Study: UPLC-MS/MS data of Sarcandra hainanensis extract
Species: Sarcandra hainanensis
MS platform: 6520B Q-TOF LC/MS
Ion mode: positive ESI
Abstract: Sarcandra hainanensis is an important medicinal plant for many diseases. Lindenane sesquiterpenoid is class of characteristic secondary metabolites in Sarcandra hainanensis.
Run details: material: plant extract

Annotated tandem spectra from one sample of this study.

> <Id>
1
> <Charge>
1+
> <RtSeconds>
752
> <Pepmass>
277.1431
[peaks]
105.0696 -- 0.18 (C8H9+)
107.0866 -- 0.22
119.0839 -- 0.21 (C9H11+)
121.1012 -- 0.22
131.0859 -- 0.20
143.0866 -- 0.18
145.0981 -- 0.22
149.0952 -- 0.17 (C10H13O+)
159.1137 -- 0.35
169.0993 -- 0.15 (C13H13+)
171.1153 -- 0.24 (C13H15+)
172.0870 -- 0.21
173.0963 -- 0.17 (C12H13O+)
173.1255 -- 0.22
187.1096 -- 1.00 (C13H15O+ (C3H6O3 lost))
188.1115 -- 0.14
189.1248 -- 0.33 (C13H17O+ (C3H4O3 lost))
199.1123 -- 0.21 (C14H15O+ (C2H6O3 lost))
201.1276 -- 0.21 (C14H17O+ (C2H4O3 lost))
215.1066 -- 0.20 (C14H15O2+ (C2H6O2 lost))
217.1190 -- 0.19
229.1180 -- 0.14
Call: Ion formula C16H21O4+; adduct and structure open.

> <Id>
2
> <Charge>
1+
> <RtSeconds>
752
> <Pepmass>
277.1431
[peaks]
55.0543 -- 0.41 (C4H7+)
79.0538 -- 0.48 (C6H7+)
91.0542 -- 0.71 (C7H7+)
93.0683 -- 0.58 (C7H9+)
105.0688 -- 0.75 (C8H9+)
107.0851 -- 0.75 (C8H11+)
119.0842 -- 0.62 (C9H11+)
121.0623 -- 0.52
121.0992 -- 0.70
125.0582 -- 0.54 (C7H9O2+)
131.0849 -- 0.67
135.0770 -- 0.36
143.0840 -- 0.64 (C11H11+)
144.0901 -- 0.37
145.0962 -- 0.57
149.0958 -- 0.38 (C10H13O+)
156.0926 -- 0.50
159.1149 -- 0.77 (C12H15+)
172.0876 -- 1.00
173.1294 -- 0.47
174.0995 -- 0.38
187.1107 -- 0.60 (C13H15O+ (C3H6O3 lost))
Call: Tentative composition C16H21O4+.

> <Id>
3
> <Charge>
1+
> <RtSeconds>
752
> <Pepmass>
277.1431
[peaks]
55.0547 -- 0.18 (C4H7+)
77.0385 -- 0.26 (C6H5+)
79.0554 -- 0.45 (C6H7+)
81.0691 -- 0.25 (C6H9+)
91.0530 -- 1.00 (C7H7+)
93.0694 -- 0.26 (C7H9+)
105.0696 -- 0.61 (C8H9+)
107.0851 -- 0.17 (C8H11+)
117.0680 -- 0.27 (C9H9+)
119.0832 -- 0.27
121.0634 -- 0.26 (C8H9O+)
121.0987 -- 0.21
128.0605 -- 0.31
129.0689 -- 0.46
131.0837 -- 0.31
133.0994 -- 0.16
141.0680 -- 0.36 (C11H9+)
143.0836 -- 0.32 (C11H11+)
145.0969 -- 0.16
156.0926 -- 0.21
159.0813 -- 0.20
172.0868 -- 0.37
Call: Ion formula C16H21O4+; adduct and structure open.

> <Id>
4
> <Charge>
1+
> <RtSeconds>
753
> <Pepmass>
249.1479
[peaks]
55.0543 -- 0.28 (C4H7+)
67.0543 -- 0.33 (C5H7+)
79.0539 -- 0.31 (C6H7+)
81.0696 -- 0.33 (C6H9+)
91.0542 -- 0.69 (C7H7+)
93.0694 -- 0.32 (C7H9+)
95.0845 -- 0.23 (C7H11+)
105.0690 -- 1.00 (C8H9+)
107.0857 -- 0.43 (C8H11+)
117.0689 -- 0.26 (C9H9+)
119.0836 -- 0.67 (C9H11+)
128.0634 -- 0.25
129.0677 -- 0.47
131.0847 -- 0.38
133.0994 -- 0.34
142.0763 -- 0.37
143.0837 -- 0.51 (C11H11+)
145.0993 -- 0.45
156.0921 -- 0.36
157.0993 -- 0.53 (C12H13+ (C3H8O3 lost))
170.1080 -- 0.20
171.1142 -- 0.19
Call: Ion C15H21O3+, likely [M+H]+ of C15H20O3; structure open. Class: Prenol lipids.

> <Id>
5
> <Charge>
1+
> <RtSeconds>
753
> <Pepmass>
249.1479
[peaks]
55.0542 -- 0.27 (C4H7+)
67.0547 -- 0.27 (C5H7+)
77.0388 -- 0.48 (C6H5+)
79.0553 -- 0.47 (C6H7+)
81.0699 -- 0.21 (C6H9+)
91.0541 -- 1.00 (C7H7+)
93.0685 -- 0.29 (C7H9+)
105.0696 -- 0.80 (C8H9+)
107.0842 -- 0.17 (C8H11+)
115.0530 -- 0.28 (C9H7+)
116.0608 -- 0.17
117.0681 -- 0.35 (C9H9+)
119.0853 -- 0.27 (C9H11+)
128.0611 -- 0.49
129.0674 -- 0.41
130.0743 -- 0.18
133.0952 -- 0.18
141.0701 -- 0.27
142.0750 -- 0.35
143.0839 -- 0.36 (C11H11+)
155.0816 -- 0.29
156.0896 -- 0.17
Call: Ion C15H21O3+, likely [M+H]+ of C15H20O3; structure open. Class: Prenol lipids.

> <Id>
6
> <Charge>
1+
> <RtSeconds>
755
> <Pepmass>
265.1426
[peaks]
93.0688 -- 0.15 (C7H9+)
95.0840 -- 0.15 (C7H11+)
105.0712 -- 0.15
107.0842 -- 0.20 (C8H11+)
119.0844 -- 0.18 (C9H11+)
121.0988 -- 0.15
131.0849 -- 0.19
145.0987 -- 0.22
149.0921 -- 0.17
157.0982 -- 0.15
159.1121 -- 0.19
161.0965 -- 0.17 (C11H13O+)
173.1307 -- 0.28 (C13H17+ (C2H4O4 lost))
183.1123 -- 0.16
189.0948 -- 0.16
201.1246 -- 0.29 (C14H17O+ (CH2O2 + H2O lost))
205.1202 -- 0.19 (C13H17O2+ (C2H4O2 lost))
219.1358 -- 0.15 (C14H19O2+ (CH2O2 lost))
229.1206 -- 1.00 (C15H17O2+ (2 H2O lost))
231.1351 -- 0.17
247.1299 -- 0.22 (C15H19O3+ (H2O lost))
249.1475 -- 0.14
Call: Ion formula C15H21O4+; adduct and structure open.

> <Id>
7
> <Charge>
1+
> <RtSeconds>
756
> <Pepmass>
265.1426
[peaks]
55.0555 -- 0.35 (C4H7+)
67.0539 -- 0.35 (C5H7+)
77.0383 -- 0.33 (C6H5+)
79.0550 -- 0.42 (C6H7+)
81.0691 -- 0.44 (C6H9+)
91.0548 -- 1.00 (C7H7+)
92.0576 -- 0.23
93.0715 -- 0.30
105.0701 -- 0.84 (C8H9+)
106.0720 -- 0.21
107.0845 -- 0.30 (C8H11+)
115.0530 -- 0.29 (C9H7+)
117.0690 -- 0.32 (C9H9+)
119.0849 -- 0.43 (C9H11+)
128.0615 -- 0.48
129.0681 -- 0.47
131.0842 -- 0.41
141.0674 -- 0.29
142.0754 -- 0.27
143.0832 -- 0.44
145.0956 -- 0.19
157.0948 -- 0.19
Call: Ion C15H21O4+, likely [M+H]+ of C15H20O4; structure open. Class: Prenol lipids.
Ranked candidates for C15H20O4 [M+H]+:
  C=C1C(=O)OCC1CC=C(C)CC1CC(C)C(=O)O1: 0.28
  other: 0.72

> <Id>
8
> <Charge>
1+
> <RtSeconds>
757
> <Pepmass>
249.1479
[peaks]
55.0545 -- 0.35 (C4H7+)
67.0550 -- 0.31 (C5H7+)
79.0545 -- 0.28 (C6H7+)
81.0693 -- 0.36 (C6H9+)
91.0548 -- 0.66 (C7H7+)
95.0847 -- 0.30 (C7H11+)
105.0690 -- 1.00 (C8H9+)
117.0677 -- 0.27
119.0861 -- 0.49 (C9H11+)
121.0647 -- 0.34 (C8H9O+)
128.0602 -- 0.26
129.0677 -- 0.32
131.0844 -- 0.34
133.0629 -- 0.30 (C9H9O+)
133.0989 -- 0.31
142.0775 -- 0.39
143.0827 -- 0.54
145.0999 -- 0.48
156.0916 -- 0.30
157.0993 -- 0.63 (C12H13+ (C3H8O3 lost))
161.0580 -- 0.28 (C10H9O2+ (C5H12O lost))
185.1308 -- 0.31 (C14H17+ (CH2O2 + H2O lost))
Call: Ion C15H21O3+, likely [M+H]+ of C15H20O3; structure open. Class: Prenol lipids.

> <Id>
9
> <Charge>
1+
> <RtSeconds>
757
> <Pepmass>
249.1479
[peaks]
55.0540 -- 0.25 (C4H7+)
67.0542 -- 0.23 (C5H7+)
77.0378 -- 0.45 (C6H5+)
79.0546 -- 0.45 (C6H7+)
81.0687 -- 0.23 (C6H9+)
91.0545 -- 1.00 (C7H7+)
93.0692 -- 0.25 (C7H9+)
103.0530 -- 0.17 (C8H7+)
105.0688 -- 0.82 (C8H9+)
107.0832 -- 0.16
115.0533 -- 0.27 (C9H7+)
117.0688 -- 0.28 (C9H9+)
119.0829 -- 0.34
128.0602 -- 0.40
129.0695 -- 0.39
130.0754 -- 0.25
131.0835 -- 0.22
141.0700 -- 0.32
142.0752 -- 0.44
143.0819 -- 0.27
155.0854 -- 0.20 (C12H11+ (C3H10O3 lost))
157.0983 -- 0.16
Call: Ion C15H21O3+, likely [M+H]+ of C15H20O3; structure open. Class: Prenol lipids.

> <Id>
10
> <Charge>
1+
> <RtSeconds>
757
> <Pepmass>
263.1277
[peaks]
67.0542 -- 0.20 (C5H7+)
79.0558 -- 0.20
81.0698 -- 0.21 (C6H9+)
91.0545 -- 0.34 (C7H7+)
93.0695 -- 0.41 (C7H9+)
105.0689 -- 0.61 (C8H9+)
107.0851 -- 1.00 (C8H11+)
119.0843 -- 0.33 (C9H11+)
121.0643 -- 0.19 (C8H9O+)
133.1005 -- 0.90
135.0797 -- 0.20 (C9H11O+)
143.0841 -- 0.31 (C11H11+)
145.0999 -- 0.27
157.0993 -- 0.18 (C12H13+)
161.0968 -- 0.69 (C11H13O+)
171.1136 -- 0.24
173.1298 -- 0.20
187.0782 -- 0.20
189.0891 -- 0.23 (C12H13O2+ (C3H6O2 lost))
189.1228 -- 0.28
199.1092 -- 0.22 (C14H15O+ (CH2O2 + H2O lost))
229.1203 -- 0.39
Call: Ion C15H19O4+, likely [M+H]+ of C15H18O4; structure open.

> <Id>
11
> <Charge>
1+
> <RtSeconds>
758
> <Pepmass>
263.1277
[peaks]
55.0548 -- 0.23 (C4H7+)
65.0385 -- 0.11 (C5H5+)
67.0541 -- 0.28 (C5H7+)
77.0381 -- 0.41 (C6H5+)
79.0541 -- 0.41 (C6H7+)
81.0689 -- 0.17 (C6H9+)
91.0536 -- 1.00 (C7H7+)
93.0698 -- 0.28 (C7H9+)
103.0540 -- 0.11 (C8H7+)
105.0695 -- 0.79 (C8H9+)
107.0852 -- 0.27 (C8H11+)
115.0541 -- 0.22 (C9H7+)
117.0696 -- 0.17 (C9H9+)
119.0836 -- 0.19 (C9H11+)
128.0613 -- 0.37
129.0681 -- 0.23
131.0837 -- 0.17
133.1006 -- 0.12
141.0683 -- 0.22 (C11H9+)
142.0752 -- 0.14
143.0828 -- 0.15
145.0630 -- 0.12 (C10H9O+)
Call: Ion C15H19O4+, likely [M+H]+ of C15H18O4; structure open. Class: Prenol lipids.

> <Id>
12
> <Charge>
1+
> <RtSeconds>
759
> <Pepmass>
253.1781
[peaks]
67.0540 -- 0.43 (C5H7+)
71.0486 -- 0.39 (C4H7O+)
85.0643 -- 0.49 (C5H9O+)
91.0554 -- 0.36
93.0680 -- 0.66 (C7H9+)
95.0857 -- 0.42 (C7H11+)
99.0443 -- 0.37 (C5H7O2+)
105.0694 -- 0.55 (C8H9+)
107.0840 -- 1.00 (C8H11+)
109.1011 -- 0.37 (C8H13+)
119.0839 -- 0.80 (C9H11+)
121.0996 -- 0.41
131.0844 -- 0.38
133.0997 -- 0.68
147.1132 -- 0.40
149.1269 -- 0.44
157.0979 -- 0.42
159.1152 -- 0.93 (C12H15+ (C3H10O3 lost))
161.0948 -- 0.36
175.1216 -- 0.51
177.1255 -- 0.41 (C12H17O+ (C3H8O2 lost))
199.1445 -- 0.40
Call: Ion formula C15H25O3+; adduct and structure open.

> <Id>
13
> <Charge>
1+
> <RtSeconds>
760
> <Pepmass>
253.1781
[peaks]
55.0542 -- 0.44 (C4H7+)
59.0479 -- 0.45 (C3H7O+)
71.0498 -- 0.53 (C4H7O+)
79.0546 -- 0.55 (C6H7+)
81.0710 -- 0.54 (C6H9+)
91.0528 -- 0.71 (C7H7+)
93.0702 -- 0.67 (C7H9+)
95.0859 -- 0.41 (C7H11+)
99.0429 -- 0.37 (C5H7O2+)
105.0690 -- 1.00 (C8H9+)
107.0839 -- 0.75 (C8H11+)
109.0658 -- 0.29
119.0861 -- 0.72 (C9H11+)
120.0922 -- 0.26
121.1012 -- 0.39
131.0875 -- 0.37
133.1003 -- 0.29
135.0789 -- 0.25 (C9H11O+)
145.0992 -- 0.26
147.1130 -- 0.34
157.0986 -- 0.33
159.1150 -- 0.41 (C12H15+ (C3H10O3 lost))
Call: Ion C15H25O3+, likely [M+H]+ of C15H24O3; structure open.

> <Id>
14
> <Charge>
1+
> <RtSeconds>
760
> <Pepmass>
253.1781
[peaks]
55.0561 -- 0.42
59.0485 -- 0.16 (C3H7O+)
67.0545 -- 0.42 (C5H7+)
69.0696 -- 0.21 (C5H9+)
71.0508 -- 0.16
77.0404 -- 0.35
79.0538 -- 0.93 (C6H7+)
81.0703 -- 0.40 (C6H9+)
91.0534 -- 0.93 (C7H7+)
93.0706 -- 0.49 (C7H9+)
95.0864 -- 0.26 (C7H11+)
105.0696 -- 1.00 (C8H9+)
107.0853 -- 0.37 (C8H11+)
115.0537 -- 0.17 (C9H7+)
117.0669 -- 0.15
119.0847 -- 0.63 (C9H11+)
121.0634 -- 0.13 (C8H9O+)
128.0611 -- 0.22
129.0683 -- 0.20
131.0832 -- 0.19
142.0734 -- 0.16
143.0832 -- 0.18
Call: Ion C15H25O3+, likely [M+H]+ of C15H24O3; structure open.

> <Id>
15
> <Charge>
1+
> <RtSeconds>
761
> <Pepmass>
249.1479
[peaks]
55.0554 -- 0.26 (C4H7+)
79.0536 -- 0.35 (C6H7+)
81.0700 -- 0.35 (C6H9+)
91.0543 -- 0.48 (C7H7+)
93.0696 -- 0.41 (C7H9+)
95.0839 -- 0.31 (C7H11+)
105.0692 -- 1.00 (C8H9+)
107.0860 -- 0.37 (C8H11+)
117.0690 -- 0.30 (C9H9+)
119.0848 -- 0.46 (C9H11+)
121.0641 -- 0.48 (C8H9O+)
121.0969 -- 0.26
128.0618 -- 0.41
129.0685 -- 0.30
131.0836 -- 0.37
133.0653 -- 0.29 (C9H9O+)
133.1001 -- 0.28
142.0773 -- 0.58
143.0858 -- 0.47 (C11H11+)
145.0988 -- 0.29
157.0983 -- 0.53
185.1310 -- 0.32 (C14H17+ (CH2O2 + H2O lost))
Call: Ion C15H21O3+, likely [M+H]+ of C15H20O3; structure open. Class: Prenol lipids.

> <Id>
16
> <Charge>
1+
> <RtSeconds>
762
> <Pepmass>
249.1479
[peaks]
55.0172 -- 0.17 (C3H3O+)
55.0552 -- 0.24 (C4H7+)
67.0547 -- 0.29 (C5H7+)
77.0382 -- 0.45 (C6H5+)
79.0549 -- 0.56 (C6H7+)
81.0709 -- 0.26 (C6H9+)
91.0536 -- 1.00 (C7H7+)
93.0683 -- 0.35 (C7H9+)
105.0699 -- 0.89 (C8H9+)
115.0543 -- 0.24 (C9H7+)
117.0698 -- 0.31 (C9H9+)
119.0838 -- 0.36 (C9H11+)
121.0621 -- 0.21
128.0618 -- 0.52
129.0685 -- 0.35
131.0837 -- 0.24
141.0697 -- 0.38
142.0756 -- 0.55
143.0836 -- 0.32 (C11H11+)
155.0830 -- 0.48
156.0917 -- 0.16
157.0986 -- 0.17
Call: Ion C15H21O3+, likely [M+H]+ of C15H20O3; structure open. Class: Prenol lipids.

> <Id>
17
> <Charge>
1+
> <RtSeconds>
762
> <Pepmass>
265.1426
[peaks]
81.0704 -- 0.26 (C6H9+)
93.0701 -- 0.28 (C7H9+)
105.0694 -- 0.58 (C8H9+)
107.0846 -- 0.31 (C8H11+)
119.0844 -- 0.32 (C9H11+)
131.0842 -- 0.31
133.0988 -- 0.38
134.1050 -- 0.26
143.0847 -- 0.30 (C11H11+)
145.0990 -- 0.41
157.0991 -- 0.29 (C12H13+)
159.0817 -- 0.27
159.1124 -- 0.36
161.0952 -- 0.34 (C11H13O+)
163.1043 -- 0.26
173.1301 -- 0.39 (C13H17+ (C2H4O4 lost))
183.1148 -- 0.25 (C14H15+ (CH6O4 lost))
187.1097 -- 0.28 (C13H15O+ (C2H6O3 lost))
189.1115 -- 0.30 (C9H17O4+ (C6H4 lost))
201.1232 -- 0.37
229.1207 -- 1.00 (C15H17O2+ (2 H2O lost))
247.1286 -- 0.40
Call: Ion formula C15H21O4+; adduct and structure open.

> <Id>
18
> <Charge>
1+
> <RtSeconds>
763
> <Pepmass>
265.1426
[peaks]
53.0404 -- 0.15
55.0542 -- 0.30 (C4H7+)
67.0555 -- 0.26
77.0391 -- 0.38 (C6H5+)
79.0543 -- 0.47 (C6H7+)
81.0684 -- 0.21 (C6H9+)
91.0539 -- 0.98 (C7H7+)
92.0603 -- 0.19
93.0693 -- 0.30 (C7H9+)
105.0683 -- 1.00 (C8H9+)
106.0721 -- 0.17
107.0869 -- 0.20
115.0521 -- 0.30
117.0676 -- 0.38
119.0848 -- 0.30 (C9H11+)
128.0620 -- 0.27
129.0666 -- 0.40
131.0849 -- 0.20
133.0990 -- 0.20
141.0675 -- 0.15
142.0738 -- 0.20
143.0817 -- 0.34
Call: Ion C15H21O4+, likely [M+H]+ of C15H20O4; structure open. Class: Prenol lipids.
Ranked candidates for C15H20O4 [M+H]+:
  C=C1C(=O)OCC1CC=C(C)CC1CC(C)C(=O)O1: 0.28
  other: 0.72

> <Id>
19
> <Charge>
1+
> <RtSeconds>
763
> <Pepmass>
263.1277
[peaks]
81.0678 -- 0.35
91.0548 -- 0.33 (C7H7+)
93.0695 -- 0.35 (C7H9+)
99.0439 -- 0.29 (C5H7O2+)
105.0688 -- 0.57 (C8H9+)
107.0844 -- 1.00 (C8H11+)
119.0857 -- 0.43 (C9H11+)
131.0850 -- 0.42
133.1000 -- 0.93
135.0777 -- 0.31
143.0846 -- 0.53 (C11H11+)
145.0997 -- 0.40
147.0780 -- 0.27
161.0947 -- 0.80 (C11H13O+)
171.1136 -- 0.40
187.0756 -- 0.37 (C12H11O2+ (C3H8O2 lost))
189.0889 -- 0.31 (C12H13O2+ (C3H6O2 lost))
189.1237 -- 0.44
199.1092 -- 0.41 (C14H15O+ (CH2O2 + H2O lost))
201.1262 -- 0.28 (C14H17O+ (CH2O3 lost))
217.1228 -- 0.32 (C14H17O2+ (CH2O2 lost))
229.1193 -- 0.55
Call: Ion C15H19O4+, likely [M+H]+ of C15H18O4; structure open.

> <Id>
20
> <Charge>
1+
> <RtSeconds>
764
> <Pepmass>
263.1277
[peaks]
55.0554 -- 0.23 (C4H7+)
67.0550 -- 0.38 (C5H7+)
69.0339 -- 0.12 (C4H5O+)
77.0390 -- 0.40 (C6H5+)
79.0546 -- 0.37 (C6H7+)
81.0702 -- 0.24 (C6H9+)
91.0540 -- 1.00 (C7H7+)
93.0686 -- 0.28 (C7H9+)
105.0689 -- 0.74 (C8H9+)
107.0819 -- 0.15
115.0543 -- 0.26 (C9H7+)
117.0694 -- 0.20 (C9H9+)
119.0832 -- 0.29
128.0601 -- 0.50
129.0674 -- 0.28
131.0821 -- 0.21
141.0661 -- 0.23
142.0758 -- 0.18
143.0852 -- 0.14 (C11H11+)
145.0890 -- 0.10
156.0925 -- 0.11
159.0805 -- 0.10 (C11H11O+)
Call: Ion C15H19O4+, likely [M+H]+ of C15H18O4; structure open. Class: Prenol lipids.

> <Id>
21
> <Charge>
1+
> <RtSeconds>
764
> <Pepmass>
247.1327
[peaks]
81.0687 -- 0.34 (C6H9+)
91.0542 -- 0.33 (C7H7+)
93.0691 -- 0.43 (C7H9+)
105.0688 -- 0.56 (C8H9+)
119.0846 -- 0.51 (C9H11+)
131.0844 -- 0.56
133.0952 -- 0.32
143.0842 -- 0.79 (C11H11+)
145.0993 -- 0.53
155.0869 -- 0.41
157.0988 -- 0.60
159.1071 -- 0.45
161.0585 -- 0.33 (C10H9O2+ (C5H10O lost))
168.0901 -- 0.45
171.1132 -- 0.35
173.1285 -- 0.39
183.1151 -- 1.00 (C14H15+ (CH2O2 + H2O lost))
185.1317 -- 0.66 (C14H17+ (CH2O3 lost))
201.1273 -- 0.43 (C14H17O+ (CH2O2 lost))
229.1224 -- 0.77 (C15H17O2+ (H2O lost))
231.1369 -- 0.54
247.1323 -- 0.33 (C15H19O3+ (precursor))
Call: Ion formula C15H19O3+; adduct and structure open. Class: Prenol lipids.

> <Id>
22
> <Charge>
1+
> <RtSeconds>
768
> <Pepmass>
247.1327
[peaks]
81.0686 -- 0.57 (C6H9+)
91.0533 -- 0.44 (C7H7+)
93.0684 -- 0.49 (C7H9+)
105.0693 -- 0.52 (C8H9+)
119.0846 -- 0.63 (C9H11+)
131.0838 -- 0.47
133.0999 -- 0.43
143.0835 -- 0.81 (C11H11+)
145.0986 -- 0.69
155.0849 -- 0.52 (C12H11+ (C3H8O3 lost))
157.0992 -- 0.71 (C12H13+ (C3H6O3 lost))
159.0807 -- 0.52 (C11H11O+ (C4H8O2 lost))
159.1109 -- 0.43
168.0925 -- 0.41
173.1262 -- 0.73
183.1138 -- 0.93
185.1286 -- 0.68
201.1205 -- 0.52
203.1409 -- 0.51 (C14H19O+ (CO2 lost))
211.1111 -- 0.54 (C15H15O+ (2 H2O lost))
229.1204 -- 1.00 (C15H17O2+ (H2O lost))
231.1361 -- 0.77
Call: Ion formula C15H19O3+; adduct and structure open.

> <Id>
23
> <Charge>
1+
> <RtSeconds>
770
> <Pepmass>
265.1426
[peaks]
95.0832 -- 0.36
105.0696 -- 0.40 (C8H9+)
107.0857 -- 0.35 (C8H11+)
119.0856 -- 0.36 (C9H11+)
121.0985 -- 0.31
131.0838 -- 0.31
133.0991 -- 0.31
143.0874 -- 0.29
145.1008 -- 0.68
157.0988 -- 0.35 (C12H13+)
159.1150 -- 0.48 (C12H15+)
161.0572 -- 0.28
161.0942 -- 0.34 (C11H13O+)
173.1307 -- 0.52 (C13H17+ (C2H4O4 lost))
183.1159 -- 0.47 (C14H15+ (CH6O4 lost))
187.1088 -- 0.34
189.1046 -- 0.32
201.1273 -- 0.53 (C14H17O+ (CH2O2 + H2O lost))
205.1177 -- 0.48
217.1200 -- 0.46 (C14H17O2+ (CH4O2 lost))
229.1218 -- 1.00 (C15H17O2+ (2 H2O lost))
247.1316 -- 0.55 (C15H19O3+ (H2O lost))
Call: Ion C15H21O4+, likely [M+H]+ of C15H20O4; structure open.

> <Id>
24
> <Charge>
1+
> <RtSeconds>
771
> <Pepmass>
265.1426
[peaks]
55.0549 -- 0.29 (C4H7+)
67.0547 -- 0.31 (C5H7+)
77.0395 -- 0.37 (C6H5+)
79.0526 -- 0.33 (C6H7+)
81.0698 -- 0.30 (C6H9+)
91.0549 -- 1.00 (C7H7+)
93.0691 -- 0.41 (C7H9+)
105.0690 -- 0.83 (C8H9+)
107.0845 -- 0.22 (C8H11+)
117.0677 -- 0.34 (C9H9+)
119.0848 -- 0.30 (C9H11+)
121.0652 -- 0.19 (C8H9O+)
128.0602 -- 0.42
129.0686 -- 0.32
130.0743 -- 0.18
131.0837 -- 0.20
141.0679 -- 0.20 (C11H9+)
142.0748 -- 0.17
143.0822 -- 0.27
155.0814 -- 0.14
157.1000 -- 0.14 (C12H13+)
172.0854 -- 0.21
Call: Ion C15H21O4+, likely [M+H]+ of C15H20O4; structure open. Class: Prenol lipids.
Ranked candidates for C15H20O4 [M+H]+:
  C=C1C(=O)OCC1CC=C(C)CC1CC(C)C(=O)O1: 0.28
  other: 0.72

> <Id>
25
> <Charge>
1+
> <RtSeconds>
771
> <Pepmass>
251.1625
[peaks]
71.0488 -- 0.27 (C4H7O+)
79.0552 -- 0.26 (C6H7+)
81.0698 -- 0.40 (C6H9+)
93.0689 -- 0.44 (C7H9+)
95.0864 -- 0.31 (C7H11+)
105.0678 -- 0.44 (C8H9+)
107.0843 -- 0.48 (C8H11+)
109.0994 -- 0.30 (C8H13+)
119.0835 -- 0.35 (C9H11+)
131.0839 -- 0.30
133.0995 -- 1.00
145.1000 -- 0.44
147.1131 -- 0.49
149.0958 -- 0.33 (C10H13O+)
157.0990 -- 0.61 (C12H13+ (C3H10O3 lost))
159.1154 -- 0.25 (C12H15+ (C3H8O3 lost))
173.0923 -- 0.26
173.1286 -- 0.42
175.1129 -- 0.57
193.1189 -- 0.34
199.1452 -- 0.82
217.1570 -- 0.44
Call: Ion C15H23O3+, likely [M+H]+ of C15H22O3; structure open.
